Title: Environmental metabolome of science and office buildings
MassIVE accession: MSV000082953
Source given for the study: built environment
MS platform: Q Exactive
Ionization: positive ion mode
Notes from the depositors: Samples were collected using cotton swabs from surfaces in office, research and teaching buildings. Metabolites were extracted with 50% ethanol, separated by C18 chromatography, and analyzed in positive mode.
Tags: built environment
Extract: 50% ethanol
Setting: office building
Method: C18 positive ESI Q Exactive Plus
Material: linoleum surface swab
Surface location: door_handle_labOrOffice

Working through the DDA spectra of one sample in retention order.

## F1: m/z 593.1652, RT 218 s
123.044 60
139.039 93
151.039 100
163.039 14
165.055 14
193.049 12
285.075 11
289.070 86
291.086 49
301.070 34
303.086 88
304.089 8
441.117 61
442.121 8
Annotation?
Likely formula C31H28O12 ([M+H]+, ion C31H29O12+). Confidence 0.98.
Peak assignments: 123.044 C7H7O2+; 139.039 C7H7O3+; 151.039 C8H7O3+; 163.039 C9H7O3+; 165.055 C9H9O3+; 193.049 C10H9O4+; 285.075 C16H13O5+; 289.070 C15H13O6+; 291.086 C15H15O6+; 301.070 C16H13O6+; 303.086 C16H15O6+; 441.117 C23H21O9+
Chance of each structure for C31H28O12 [M+H]+: 8,8'-Methylenebiscatechin, Oc1ccc(C2Oc3c(Cc4c(O)cc(O)c5c4OC(c4ccc(O)c(O)c4)C(O)C5)c(O)cc(O)c3CC2O)cc1O 10%; Oc1ccc(C2Oc3cc(O)c(Cc4c(O)cc(O)c5c4OC(c4ccc(O)c(O)c4)C(O)C5)c(O)c3CC2O)cc1O 9%; Oc1ccc(C2Oc3cc(O)c(Cc4c(O)cc5c(c4O)CC(O)C(c4ccc(O)c(O)c4)O5)c(O)c3CC2O)cc1O 8%; other 73%

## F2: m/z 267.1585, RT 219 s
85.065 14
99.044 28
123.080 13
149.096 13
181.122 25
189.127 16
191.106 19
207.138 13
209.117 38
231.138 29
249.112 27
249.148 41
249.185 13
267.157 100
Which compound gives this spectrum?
Not annotated.

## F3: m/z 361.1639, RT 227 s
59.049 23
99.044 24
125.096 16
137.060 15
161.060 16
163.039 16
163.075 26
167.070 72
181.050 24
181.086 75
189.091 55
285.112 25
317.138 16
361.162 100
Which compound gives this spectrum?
Unassigned.

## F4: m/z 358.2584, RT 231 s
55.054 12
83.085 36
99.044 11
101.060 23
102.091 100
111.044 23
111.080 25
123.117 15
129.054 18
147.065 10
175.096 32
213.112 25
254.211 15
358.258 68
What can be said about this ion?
Best ion formula, uncertain: C19H36NO5+. Confidence 0.81.
Peak assignments: 55.054 C4H7+; 83.085 C6H11+; 99.044 C5H7O2+; 101.060 C5H9O2+; 102.091 C5H12NO+; 111.044 C6H7O2+; 111.080 C7H11O+; 123.117 C9H15+; 129.054 C6H9O3+; 147.065 C6H11O4+; 175.096 C8H15O4+; 213.112 C11H17O4+; 254.211 C15H28NO2+; 358.258 C19H36NO5+ precursor

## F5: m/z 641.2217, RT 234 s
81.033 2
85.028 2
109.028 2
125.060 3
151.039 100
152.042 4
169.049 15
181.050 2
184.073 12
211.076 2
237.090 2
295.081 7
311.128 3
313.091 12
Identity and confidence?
Composition C33H37O13+; not identified further. Confidence 0.96.
Peak assignments: 151.039 C8H7O3+; 169.049 C8H9O4+; 184.073 C9H12O4+•; 295.081 C14H15O7+; 313.091 C14H17O8+

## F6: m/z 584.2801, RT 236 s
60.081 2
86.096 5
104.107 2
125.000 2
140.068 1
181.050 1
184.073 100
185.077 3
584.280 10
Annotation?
Unassigned.

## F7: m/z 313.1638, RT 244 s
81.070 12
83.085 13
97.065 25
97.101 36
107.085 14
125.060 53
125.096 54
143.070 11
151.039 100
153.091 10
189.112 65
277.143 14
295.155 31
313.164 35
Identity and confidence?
Composition C16H25O6+; not identified further. Confidence 0.98.
Peak assignments: 81.070 C6H9+; 83.085 C6H11+; 97.065 C6H9O+; 97.101 C7H13+; 107.085 C8H11+; 125.060 C7H9O2+; 143.070 C7H11O3+; 151.039 C8H7O3+; 153.091 C9H13O2+; 189.112 C9H17O4+; 277.143 C16H21O4+ (2 H2O lost); 295.155 C16H23O5+ (H2O lost); 313.164 C16H25O6+ precursor

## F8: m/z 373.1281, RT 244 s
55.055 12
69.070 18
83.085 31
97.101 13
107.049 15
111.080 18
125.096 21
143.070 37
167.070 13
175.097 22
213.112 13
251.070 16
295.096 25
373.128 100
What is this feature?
Best ion formula, uncertain: C20H21O7+. Confidence 0.81.
Peak assignments: 55.055 C4H7+; 69.070 C5H9+; 83.085 C6H11+; 97.101 C7H13+; 107.049 C7H7O+; 111.080 C7H11O+; 143.070 C7H11O3+; 167.070 C9H11O3+; 175.097 C8H15O4+; 251.070 C16H11O3+; 295.096 C18H15O4+ (C2H6O3 lost); 373.128 C20H21O7+ precursor

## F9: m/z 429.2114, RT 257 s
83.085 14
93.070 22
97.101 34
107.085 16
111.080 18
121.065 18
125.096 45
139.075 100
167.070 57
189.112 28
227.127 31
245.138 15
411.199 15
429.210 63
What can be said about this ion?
Composition C21H33O9+; not identified further. Confidence 0.95.
Peak assignments: 83.085 C6H11+; 93.070 C7H9+; 97.101 C7H13+; 107.085 C8H11+; 111.080 C7H11O+; 121.065 C8H9O+; 139.075 C8H11O2+; 167.070 C9H11O3+; 189.112 C9H17O4+; 227.127 C12H19O4+; 245.138 C12H21O5+; 429.210 C21H33O9+ precursor

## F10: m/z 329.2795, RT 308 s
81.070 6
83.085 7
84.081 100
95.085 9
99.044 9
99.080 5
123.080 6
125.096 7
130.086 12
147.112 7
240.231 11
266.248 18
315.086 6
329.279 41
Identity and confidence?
Likely formula C18H36N2O3 ([M+H]+, ion C18H37N2O3+). Confidence 0.87.
Peak assignments: 81.070 C6H9+; 83.085 C6H11+; 84.081 C5H10N+; 95.085 C7H11+; 99.044 C5H7O2+; 99.080 C6H11O+; 123.080 C8H11O+; 130.086 C6H12NO2+; 147.112 C6H15N2O2+; 240.231 C15H30NO+ (C3H7NO2 lost); 266.248 C17H32NO+ (CH5NO2 lost); 329.279 C18H37N2O3+ precursor
Chance of each structure for C18H36N2O3 [M+H]+: Lauroyl Lysine, CCCCCCCCCCCC(=O)NCCCCC(N)C(=O)O 26%; Lys-C12:0, CCCCCCCCCCCC(=O)NC(CCCCN)C(=O)O 8%; other 66%

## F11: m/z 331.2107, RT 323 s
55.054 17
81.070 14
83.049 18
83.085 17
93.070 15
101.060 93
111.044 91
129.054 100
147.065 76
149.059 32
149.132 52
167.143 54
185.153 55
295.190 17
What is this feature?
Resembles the [M+H]+ spectrum of 3-hydroxyundecanoyl glutamic acid (CCCCCCCCC(O)CC(=O)NC(CCC(=O)O)C(=O)O, m/z 332.2068); the precursor differs by +CH -N. Ion C17H31O6+, neutral C17H30O6. The scaffold is a hypothesis.
Peak assignments: 55.054 C4H7+; 81.070 C6H9+; 83.049 C5H7O+; 83.085 C6H11+; 93.070 C7H9+; 101.060 C5H9O2+; 129.054 C6H9O3+; 147.065 C6H11O4+; 149.132 C11H17+; 167.143 C11H19O+; 295.190 C17H27O4+ (2 H2O lost)

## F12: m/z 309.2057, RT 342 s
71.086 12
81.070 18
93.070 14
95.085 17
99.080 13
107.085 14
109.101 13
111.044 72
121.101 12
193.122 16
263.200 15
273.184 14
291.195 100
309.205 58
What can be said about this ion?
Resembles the [M+H-H2O]+ spectrum of FA 18:3;O2 (m/z 293.2111); the precursor differs by +O. Ion formula C18H29O4+. The scaffold is a hypothesis.
Peak assignments: 71.086 C5H11+; 81.070 C6H9+; 93.070 C7H9+; 95.085 C7H11+; 99.080 C6H11O+; 107.085 C8H11+; 109.101 C8H13+; 111.044 C6H7O2+; 193.122 C12H17O2+; 291.195 C18H27O3+ (H2O lost); 309.205 C18H29O4+ precursor
